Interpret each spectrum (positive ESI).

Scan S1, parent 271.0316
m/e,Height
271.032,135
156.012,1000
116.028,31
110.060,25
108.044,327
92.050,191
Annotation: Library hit: sulfamethizole; C9H10N4O2S2; [M+H]+; Cc1nnc(NS(=O)(=O)c2ccc(N)cc2)s1. Eluted at 2.1 min.
Annotated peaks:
- 92.050 C6H6N+
- 108.044 C6H6NO+
- 110.060 C6H8NO+
- 116.028 C3H6N3S+
- 156.012 C6H6NO2S+
- 271.032 precursor

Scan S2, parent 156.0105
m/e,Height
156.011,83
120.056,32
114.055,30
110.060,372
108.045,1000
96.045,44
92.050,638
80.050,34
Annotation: Best structure, with high confidence: Sulfanilic acid, Nc1ccc(S(=O)(=O)O)cc1 (C6H7NO3S, [M+H-H2O]+). Likely class: Benzene and substituted derivatives. Eluted at 2.1 min.
Chance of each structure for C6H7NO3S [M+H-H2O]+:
- Sulfanilic acid, Nc1ccc(S(=O)(=O)O)cc1 0.96
- something else 0.04
Annotated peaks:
- 92.050 C6H6N+ (O2S lost)
- 96.045 C5H6NO+ (COS lost)
- 108.045 C6H6NO+ (OS lost)
- 156.011 precursor

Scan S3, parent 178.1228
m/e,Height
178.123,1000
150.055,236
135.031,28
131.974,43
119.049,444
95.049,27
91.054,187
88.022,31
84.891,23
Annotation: The ion is C11H16NO+. Eluted at 2.0 min.
Chance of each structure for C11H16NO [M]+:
- [(E)-2-(4-hydroxyphenyl)ethenyl]-trimethylazanium, C[N+](C)(C)C=Cc1ccc(O)cc1 0.12
- trimethyl(phenacyl)azanium, C[N+](C)(C)CC(=O)c1ccccc1 0.10
- trimethyl-(4-methylbenzoyl)azanium, Cc1ccc(C(=O)[N+](C)(C)C)cc1 0.06
- (2-formylphenyl)methyl-trimethylazanium, C[N+](C)(C)Cc1ccccc1C=O 0.05
- something else 0.67
Annotated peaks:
- 91.054 C7H7+ (C4H9NO lost)
- 95.049 C6H7O+ (C5H9N lost)
- 119.049 C8H7O+ (C3H9N lost)
- 178.123 precursor

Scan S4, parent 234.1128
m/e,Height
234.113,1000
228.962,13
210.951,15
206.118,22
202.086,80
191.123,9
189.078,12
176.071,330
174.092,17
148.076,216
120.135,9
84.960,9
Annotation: The ion is C13H16NO3+. Eluted at 1.9 min.
Annotated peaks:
- 148.076 C9H10NO+ (C4H6O2 lost)
- 174.092 C11H12NO+ (C2H4O2 lost)
- 176.071 C10H10NO2+ (C3H6O lost)
- 202.086 C12H12NO2+ (CH4O lost)
- 206.118 C12H16NO2+ (CO lost)
- 234.113 precursor

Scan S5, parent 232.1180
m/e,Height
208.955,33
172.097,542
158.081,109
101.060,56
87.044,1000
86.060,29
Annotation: Ion C10H18NO5+, likely [M+H]+ of C10H17NO5; structure open. Likely class: Carboxylic acids and derivatives. Eluted at 2.0 min.
Chance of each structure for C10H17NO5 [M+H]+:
- 2-[acetyl(2-acetyloxyethyl)amino]ethyl acetate, CC(=O)OCCN(CCOC(C)=O)C(C)=O 0.32
- something else 0.68
Annotated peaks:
- 87.044 C4H7O2+
- 101.060 C5H9O2+
- 158.081 C7H12NO3+ (C3H6O2 lost)
- 172.097 C8H14NO3+ (C2H4O2 lost)

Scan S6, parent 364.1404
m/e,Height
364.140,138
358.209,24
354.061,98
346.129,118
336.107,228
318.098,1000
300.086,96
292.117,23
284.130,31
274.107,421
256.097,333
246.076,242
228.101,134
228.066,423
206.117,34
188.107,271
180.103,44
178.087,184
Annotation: Ion C18H22NO7+, likely [M+H]+ of C18H21NO7; structure open. Eluted at 2.0 min.
Annotated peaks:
- 178.087 C10H12NO2+
- 180.103 C10H14NO2+
- 188.107 C12H14NO+
- 228.066 C13H10NO3+
- 228.101 C14H14NO2+
- 246.076 C13H12NO4+
- 256.097 C15H14NO3+
- 274.107 C15H16NO4+ (C3H6O3 lost)
- 300.086 C16H14NO5+ (C2H8O2 lost)
- 318.098 C16H16NO6+ (C2H6O lost)
- 336.107 C16H18NO7+ (C2H4 lost)
- 346.129 C18H20NO6+ (H2O lost)
- 364.140 precursor

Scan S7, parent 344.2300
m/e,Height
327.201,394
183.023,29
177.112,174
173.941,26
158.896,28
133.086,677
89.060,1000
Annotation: Best structure, with high confidence: heptaethylene glycol, OCCOCCOCCOCCOCCOCCOCCO (C14H30O8, [M+NH4]+). Likely class: Organooxygen compounds. Eluted at 1.8 min.
Chance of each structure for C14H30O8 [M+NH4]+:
- heptaethylene glycol, OCCOCCOCCOCCOCCOCCOCCO 0.95
- something else 0.05
Annotated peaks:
- 89.060 C4H9O2+
- 133.086 C6H13O3+
- 177.112 C8H17O4+
- 327.201 C14H31O8+ (NH3 lost)

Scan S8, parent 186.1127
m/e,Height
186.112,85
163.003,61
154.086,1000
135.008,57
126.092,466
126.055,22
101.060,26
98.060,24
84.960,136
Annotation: Ion C9H16NO3+, likely [M+H]+ of C9H15NO3; structure open. Eluted at 1.9 min.
Annotated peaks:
- 126.092 C7H12NO+ (C2H4O2 lost)
- 154.086 C8H12NO2+ (CH4O lost)
- 186.112 precursor

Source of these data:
Mass spectrometer: Q-Exactive
Preparation in this study: Q-Exactive LC-MS/MS with collision energy 15 or stepped; HPLC fractions of extract re-analysed.
Run type: pooled QC
Project: Methylobacter Natural Product Discovery
